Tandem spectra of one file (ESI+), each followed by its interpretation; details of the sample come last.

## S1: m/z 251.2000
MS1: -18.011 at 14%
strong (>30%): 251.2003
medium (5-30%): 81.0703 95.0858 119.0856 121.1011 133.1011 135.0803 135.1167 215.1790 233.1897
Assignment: The ion is C16H27O2+. Observed at 1.2 min. Collision energy 25.
Peaks: 251.2003 C16H27O2+ precursor; 233.1897 C16H25O+ (H2O lost); 215.1790 C16H23+ (2 H2O lost); 135.1167 C10H15+; 135.0803 C9H11O+; 133.1011 C10H13+; 121.1011 C9H13+; 119.0856 C9H11+; 95.0858 C7H11+; 81.0703 C6H9+

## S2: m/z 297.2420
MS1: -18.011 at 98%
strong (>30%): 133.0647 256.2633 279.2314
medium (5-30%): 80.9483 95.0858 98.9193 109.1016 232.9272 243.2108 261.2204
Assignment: The ion is C18H33O3+. Observed at 1.1 min. Collision energy 25.
Peaks: 279.2314 C18H31O2+ (H2O lost); 243.2108 C18H27+ (3 H2O lost); 133.0647 C9H9O+; 109.1016 C8H13+; 95.0858 C7H11+

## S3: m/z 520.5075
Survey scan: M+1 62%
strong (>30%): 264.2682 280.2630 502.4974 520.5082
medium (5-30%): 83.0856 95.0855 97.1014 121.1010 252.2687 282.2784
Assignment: Head-group and chain ions give ceramide: Cer 18:1;O2/16:0, C34H67NO3, [M+H-H2O]+. Observed at 1.2 min. Collision energy 25.
Peaks: 520.5082 C34H66NO2+ precursor; 502.4974 C34H64NO+ (H2O lost); 280.2630 C18H34NO+; 264.2682 C18H34N+; 252.2687 C17H34N+; 121.1010 C9H13+; 97.1014 C7H13+; 95.0855 C7H11+; 83.0856 C6H11+

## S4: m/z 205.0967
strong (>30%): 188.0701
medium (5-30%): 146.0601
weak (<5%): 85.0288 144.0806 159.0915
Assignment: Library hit: Tryptophan; C11H12N2O2; [M+H]+; NC(Cc1c[nH]c2ccccc12)C(=O)O. The isomer O=C(O)CNCc1c[nH]c2ccccc12 fits about as well. Observed at 1.0 min. Collision energy 25.
Peaks: 188.0701 C11H10NO2+ (NH3 lost); 159.0915 C10H11N2+ (CH2O2 lost); 146.0601 C9H8NO+ (C2H5NO lost); 144.0806 C10H10N+ (CH3NO2 lost)

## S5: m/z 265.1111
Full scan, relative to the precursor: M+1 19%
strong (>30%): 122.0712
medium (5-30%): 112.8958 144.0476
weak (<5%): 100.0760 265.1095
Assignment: The ion is C12H17N4OS+. Observed at 1.0 min. Collision energy 25.
Peaks: 265.1095 C12H17N4OS+ precursor; 144.0476 C6H10NOS+; 122.0712 C6H8N3+; 100.0760 C5H10NO+

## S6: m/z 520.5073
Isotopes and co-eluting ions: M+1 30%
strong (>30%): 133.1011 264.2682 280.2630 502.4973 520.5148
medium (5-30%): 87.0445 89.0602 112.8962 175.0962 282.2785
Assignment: Level 3: Cer 18:1;O2/16:0 | C34H67NO3 | [M+H-H2O]+. Observed at 1.0 min. Collision energy 25.
Peaks: 520.5148 C34H66NO2+ precursor; 502.4973 C34H64NO+ (H2O lost); 282.2785 C18H36NO+; 280.2630 C18H34NO+; 264.2682 C18H34N+; 133.1011 C10H13+; 87.0445 C4H7O2+

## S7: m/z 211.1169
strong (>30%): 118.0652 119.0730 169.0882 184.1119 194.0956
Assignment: No annotation. Observed at 1.0 min. Collision energy 25.

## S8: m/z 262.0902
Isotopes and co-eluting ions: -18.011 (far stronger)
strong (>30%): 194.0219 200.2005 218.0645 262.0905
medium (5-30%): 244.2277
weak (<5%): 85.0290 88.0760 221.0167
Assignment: No confident match or formula. Observed at 0.9 min. Collision energy 25.

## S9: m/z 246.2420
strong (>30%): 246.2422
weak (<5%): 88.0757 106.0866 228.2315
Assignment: The ion is C14H32NO2+. Observed at 1.1 min. Collision energy 25.
Peaks: 246.2422 C14H32NO2+ precursor; 228.2315 C14H30NO+ (H2O lost)

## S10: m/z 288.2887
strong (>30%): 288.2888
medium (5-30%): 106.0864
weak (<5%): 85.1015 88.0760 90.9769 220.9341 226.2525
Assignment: The ion is C17H38NO2+. Observed at 1.1 min. Collision energy 25.
Peaks: 288.2888 C17H38NO2+ precursor; 226.2525 C15H32N+ (C2H6O2 lost); 85.1015 C6H13+

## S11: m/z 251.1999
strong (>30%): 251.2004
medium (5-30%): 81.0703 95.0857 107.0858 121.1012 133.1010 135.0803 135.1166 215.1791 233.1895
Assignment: The ion is C16H27O2+. Observed at 1.3 min. Collision energy 25.
Peaks: 251.2004 C16H27O2+ precursor; 233.1895 C16H25O+ (H2O lost); 215.1791 C16H23+ (2 H2O lost); 135.1166 C10H15+; 135.0803 C9H11O+; 133.1010 C10H13+; 121.1012 C9H13+; 107.0858 C8H11+; 95.0857 C7H11+; 81.0703 C6H9+

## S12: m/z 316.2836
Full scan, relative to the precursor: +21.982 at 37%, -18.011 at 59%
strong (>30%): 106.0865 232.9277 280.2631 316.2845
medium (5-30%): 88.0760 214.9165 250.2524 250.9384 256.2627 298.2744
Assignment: The ion is C18H38NO3+. Observed at 1.3 min. Collision energy 25.
Candidates, with the chance of each: FA 18:1+1O, CCCCCCCCC1OC1CCCCCCCC(=O)O as [M+NH4]+ 0.26; CC1NC(CCCCCCCCCCC(O)CO)CCC1O as [M+H]+ 0.05; other 0.69
Peaks: 316.2845 C18H38NO3+ precursor; 298.2744 C18H36NO2+ (H2O lost); 280.2631 C18H34NO+ (2 H2O lost); 250.2524 C17H32N+ (CH6O3 lost); 106.0865 C4H12NO2+; 88.0760 C4H10NO+

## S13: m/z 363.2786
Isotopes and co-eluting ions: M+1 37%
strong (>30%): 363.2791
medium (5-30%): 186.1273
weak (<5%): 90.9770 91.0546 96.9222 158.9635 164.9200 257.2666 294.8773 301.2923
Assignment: No confident match or formula. Observed at 1.3 min. Collision energy 25.

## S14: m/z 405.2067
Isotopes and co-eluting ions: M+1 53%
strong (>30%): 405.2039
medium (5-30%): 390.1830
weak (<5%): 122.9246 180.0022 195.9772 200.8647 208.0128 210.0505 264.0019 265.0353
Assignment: Unassigned. Observed at 1.0 min. Collision energy 25.

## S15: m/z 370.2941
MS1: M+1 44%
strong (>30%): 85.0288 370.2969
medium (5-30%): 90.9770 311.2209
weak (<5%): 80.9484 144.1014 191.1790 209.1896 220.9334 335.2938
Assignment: Lipid: CAR 14:1 (C21H39NO4, [M+H]+). Observed at 1.3 min. Collision energy 25.
Peaks: 370.2969 C21H40NO4+ precursor; 209.1896 C14H25O+; 191.1790 C14H23+; 85.0288 C4H5O2+

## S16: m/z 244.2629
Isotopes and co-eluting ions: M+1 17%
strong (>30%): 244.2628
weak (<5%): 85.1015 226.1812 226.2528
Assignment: The ion is C15H34NO+. Observed at 1.3 min. Collision energy 25.
Peaks: 244.2628 C15H34NO+ precursor; 226.2528 C15H32N+ (H2O lost); 85.1015 C6H13+

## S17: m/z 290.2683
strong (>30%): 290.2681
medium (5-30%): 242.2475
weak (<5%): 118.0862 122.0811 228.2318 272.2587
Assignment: C16H36NO3+; most likely C16H35NO3 as [M+H]+. No structure assigned. Observed at 1.1 min. Collision energy 25.
Peaks: 290.2681 C16H36NO3+ precursor; 272.2587 C16H34NO2+ (H2O lost); 242.2475 C15H32NO+ (CH4O2 lost); 228.2318 C14H30NO+ (C2H6O2 lost); 122.0811 C4H12NO3+; 118.0862 C5H12NO2+

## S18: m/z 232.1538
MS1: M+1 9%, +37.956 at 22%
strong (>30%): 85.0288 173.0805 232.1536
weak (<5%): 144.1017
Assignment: Fragments are those of a acylcarnitine. Mass fits CAR 4:0, C11H21NO4, as [M+H]+. Observed at 0.8 min. Collision energy 25.
Peaks: 232.1536 C11H22NO4+ precursor; 173.0805 C8H13O4+ (C3H9N lost); 85.0288 C4H5O2+

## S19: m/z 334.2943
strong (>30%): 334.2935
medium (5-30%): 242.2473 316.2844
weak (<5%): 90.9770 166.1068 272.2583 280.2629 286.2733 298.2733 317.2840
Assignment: C18H40NO4+; most likely C18H39NO4 as [M+H]+. No structure assigned. Observed at 1.2 min. Collision energy 25.
Peaks: 334.2935 C18H40NO4+ precursor; 316.2844 C18H38NO3+ (H2O lost); 298.2733 C18H36NO2+ (2 H2O lost); 280.2629 C18H34NO+ (3 H2O lost); 272.2583 C16H34NO2+ (C2H6O2 lost); 242.2473 C15H32NO+ (C3H8O3 lost); 166.1068 C6H16NO4+

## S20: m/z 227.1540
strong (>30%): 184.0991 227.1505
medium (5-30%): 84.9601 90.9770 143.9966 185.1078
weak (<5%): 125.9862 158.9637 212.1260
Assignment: N-Isopropyl-N-phenyl-p-phenylenediamine, CC(C)Nc1ccc(Nc2ccccc2)cc1; C15H18N2, [M+H]+. No standard was run. Observed at 1.2 min. Collision energy 25.
Candidates for C15H18N2 [M+H]+, with the chance of each: N-Isopropyl-N-phenyl-p-phenylenediamine, CC(C)Nc1ccc(Nc2ccccc2)cc1 0.97; other 0.03
Peaks: 185.1078 C12H13N2+ (C3H6 lost); 184.0991 C12H12N2+•

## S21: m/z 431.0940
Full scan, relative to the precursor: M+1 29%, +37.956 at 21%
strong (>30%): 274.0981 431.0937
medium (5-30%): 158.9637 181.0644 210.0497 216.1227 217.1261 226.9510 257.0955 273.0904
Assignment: No annotation. Observed at 0.9 min. Collision energy 25.

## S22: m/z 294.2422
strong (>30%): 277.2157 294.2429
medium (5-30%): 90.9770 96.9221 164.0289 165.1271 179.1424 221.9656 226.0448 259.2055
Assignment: The ion is C18H32NO2+. Observed at 1.1 min. Collision energy 25.
Peaks: 294.2429 C18H32NO2+ precursor; 277.2157 C18H29O2+ (NH3 lost); 259.2055 C18H27O+ (H2O + NH3 lost); 179.1424 C12H19O+; 165.1271 C11H17O+

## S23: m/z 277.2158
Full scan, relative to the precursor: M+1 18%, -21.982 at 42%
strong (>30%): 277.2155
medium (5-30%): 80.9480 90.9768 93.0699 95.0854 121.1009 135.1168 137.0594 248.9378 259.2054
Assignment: The ion is C18H29O2+. Observed at 0.8 min. Collision energy 25.
Peaks: 277.2155 C18H29O2+ precursor; 259.2054 C18H27O+ (H2O lost); 137.0594 C8H9O2+; 135.1168 C10H15+; 121.1009 C9H13+; 95.0854 C7H11+; 93.0699 C7H9+

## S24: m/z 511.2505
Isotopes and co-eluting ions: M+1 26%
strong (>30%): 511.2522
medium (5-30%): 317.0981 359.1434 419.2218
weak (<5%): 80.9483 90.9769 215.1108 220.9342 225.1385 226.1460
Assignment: Unassigned. Observed at 1.3 min. Collision energy 25.

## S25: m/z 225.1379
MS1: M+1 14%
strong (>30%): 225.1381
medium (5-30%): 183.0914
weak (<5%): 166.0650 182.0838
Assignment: C15H17N2+; most likely C15H16N2 as [M+H]+. No structure assigned. Observed at 1.1 min. Collision energy 25.
Peaks: 225.1381 C15H17N2+ precursor; 183.0914 C12H11N2+ (C3H6 lost); 166.0650 C12H8N+ (C3H9N lost)

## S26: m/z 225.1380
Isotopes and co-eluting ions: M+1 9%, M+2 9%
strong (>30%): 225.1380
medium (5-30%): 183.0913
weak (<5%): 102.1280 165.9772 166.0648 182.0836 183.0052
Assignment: The ion is C15H17N2+. Observed at 1.3 min. Collision energy 25.
Peaks: 225.1380 C15H17N2+ precursor; 183.0913 C12H11N2+ (C3H6 lost); 166.0648 C12H8N+ (C3H9N lost)

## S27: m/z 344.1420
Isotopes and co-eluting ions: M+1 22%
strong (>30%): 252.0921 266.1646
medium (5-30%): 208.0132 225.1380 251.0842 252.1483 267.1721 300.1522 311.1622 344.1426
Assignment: Unassigned. Observed at 0.9 min. Collision energy 25.

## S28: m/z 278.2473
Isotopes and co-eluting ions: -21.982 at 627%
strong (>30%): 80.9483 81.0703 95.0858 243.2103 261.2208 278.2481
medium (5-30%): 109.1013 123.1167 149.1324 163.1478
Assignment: The ion is C18H32NO+. Observed at 1.2 min. Collision energy 25.
Peaks: 278.2481 C18H32NO+ precursor; 261.2208 C18H29O+ (NH3 lost); 243.2103 C18H27+ (H2O + NH3 lost); 163.1478 C12H19+; 149.1324 C11H17+; 123.1167 C9H15+; 109.1013 C8H13+; 95.0858 C7H11+; 81.0703 C6H9+

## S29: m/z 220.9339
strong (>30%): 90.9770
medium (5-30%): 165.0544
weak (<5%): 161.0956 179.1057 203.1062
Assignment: Unassigned. Observed at 1.2 min. Collision energy 25.

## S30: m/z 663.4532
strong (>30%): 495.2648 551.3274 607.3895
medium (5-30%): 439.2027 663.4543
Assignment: [M+H]+, C42H63O4P, CC(C)(C)c1ccc(OP(=O)(Oc2ccc(C(C)(C)C)cc2C(C)(C)C)Oc2ccc(C(C)(C)C)cc2C(C)(C)C)c(C(C)(C)C)c1, Tris(2,4-di-tert-butylphenyl)phosphate [level 2]. Observed at 1.0 min. Collision energy 25.
Peaks: 663.4543 C42H64O4P+ precursor; 551.3274 C34H48O4P+; 495.2648 C30H40O4P+; 439.2027 C26H32O4P+

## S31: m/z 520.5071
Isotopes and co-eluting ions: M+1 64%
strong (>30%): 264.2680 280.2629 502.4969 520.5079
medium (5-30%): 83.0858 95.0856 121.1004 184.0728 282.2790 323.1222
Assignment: Cer 18:1;O2/16:0, C34H67NO3, [M+H-H2O]+; ceramide by its class-specific fragments. Observed at 1.3 min. Collision energy 25.
Peaks: 520.5079 C34H66NO2+ precursor; 282.2790 C18H36NO+; 280.2629 C18H34NO+; 264.2680 C18H34N+; 121.1004 C9H13+; 95.0856 C7H11+; 83.0858 C6H11+

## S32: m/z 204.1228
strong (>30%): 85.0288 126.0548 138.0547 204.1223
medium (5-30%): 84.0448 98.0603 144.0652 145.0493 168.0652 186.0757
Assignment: The ion is C9H18NO4+. Observed at 0.8 min. Collision energy 25.
Candidates for C9H19NO5 [M+H-H2O]+, with the chance of each: 3,4,5,6-tetrahydroxy-2-(propan-2-ylamino)hexanal, CC(C)NC(C=O)C(O)C(O)C(O)CO 0.06; 6-(hydroxymethyl)-3-(propan-2-ylamino)oxane-2,4,5-triol, CC(C)NC1C(O)OC(CO)C(O)C1O 0.06; other 0.88
Peaks: 204.1223 C9H18NO4+ precursor; 145.0493 C6H9O4+ (C3H9N lost); 144.0652 C6H10NO3+ (C3H8O lost); 138.0547 C7H8NO2+ (C2H10O2 lost); 126.0548 C6H8NO2+ (C3H10O2 lost); 98.0603 C5H8NO+; 85.0288 C4H5O2+; 84.0448 C4H6NO+

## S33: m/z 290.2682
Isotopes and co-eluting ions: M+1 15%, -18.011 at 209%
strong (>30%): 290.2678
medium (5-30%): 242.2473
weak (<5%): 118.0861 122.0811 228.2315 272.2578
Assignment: C16H36NO3+; most likely C16H35NO3 as [M+H]+. No structure assigned. Observed at 1.2 min. Collision energy 25.
Peaks: 290.2678 C16H36NO3+ precursor; 272.2578 C16H34NO2+ (H2O lost); 242.2473 C15H32NO+ (CH4O2 lost); 228.2315 C14H30NO+ (C2H6O2 lost); 122.0811 C4H12NO3+; 118.0861 C5H12NO2+

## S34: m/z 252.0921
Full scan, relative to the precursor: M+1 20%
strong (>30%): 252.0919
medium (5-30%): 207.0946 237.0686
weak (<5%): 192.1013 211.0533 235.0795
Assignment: Not annotated. Observed at 0.9 min. Collision energy 25.

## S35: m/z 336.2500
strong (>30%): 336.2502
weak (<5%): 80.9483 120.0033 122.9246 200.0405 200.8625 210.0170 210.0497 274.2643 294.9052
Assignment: No annotation. Observed at 1.0 min. Collision energy 25.

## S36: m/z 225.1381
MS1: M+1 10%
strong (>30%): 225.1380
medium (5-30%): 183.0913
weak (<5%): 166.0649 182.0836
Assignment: C15H17N2+; most likely C15H16N2 as [M+H]+. No structure assigned. Observed at 0.9 min. Collision energy 25.
Peaks: 225.1380 C15H17N2+ precursor; 183.0913 C12H11N2+ (C3H6 lost); 166.0649 C12H8N+ (C3H9N lost)

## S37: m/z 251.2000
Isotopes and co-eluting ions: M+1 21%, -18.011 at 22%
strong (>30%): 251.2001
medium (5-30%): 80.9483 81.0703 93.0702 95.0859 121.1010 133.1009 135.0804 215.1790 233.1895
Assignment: The ion is C16H27O2+. Observed at 0.8 min. Collision energy 25.
Peaks: 251.2001 C16H27O2+ precursor; 233.1895 C16H25O+ (H2O lost); 215.1790 C16H23+ (2 H2O lost); 135.0804 C9H11O+; 133.1009 C10H13+; 121.1010 C9H13+; 95.0859 C7H11+; 93.0702 C7H9+; 81.0703 C6H9+

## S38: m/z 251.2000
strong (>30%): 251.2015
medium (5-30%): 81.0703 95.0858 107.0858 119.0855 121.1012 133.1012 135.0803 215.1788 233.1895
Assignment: The ion is C16H27O2+. Observed at 1.0 min. Collision energy 25.
Peaks: 251.2015 C16H27O2+ precursor; 233.1895 C16H25O+ (H2O lost); 215.1788 C16H23+ (2 H2O lost); 135.0803 C9H11O+; 133.1012 C10H13+; 121.1012 C9H13+; 119.0855 C9H11+; 107.0858 C8H11+; 95.0858 C7H11+; 81.0703 C6H9+

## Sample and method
Species: Homo sapiens
MS platform: ABI Sciex 6600 TripleTOF
Sample metadata: material: Cultured cells; genotype: circLARP2 knockout; strain: PLC/PRF/5 (PLC) hepatocellular carcinoma cell line; chromatography: HILIC; ACQUITY UPLC BEH Amide (100 x 2.1mm,1.7um)
Dataset: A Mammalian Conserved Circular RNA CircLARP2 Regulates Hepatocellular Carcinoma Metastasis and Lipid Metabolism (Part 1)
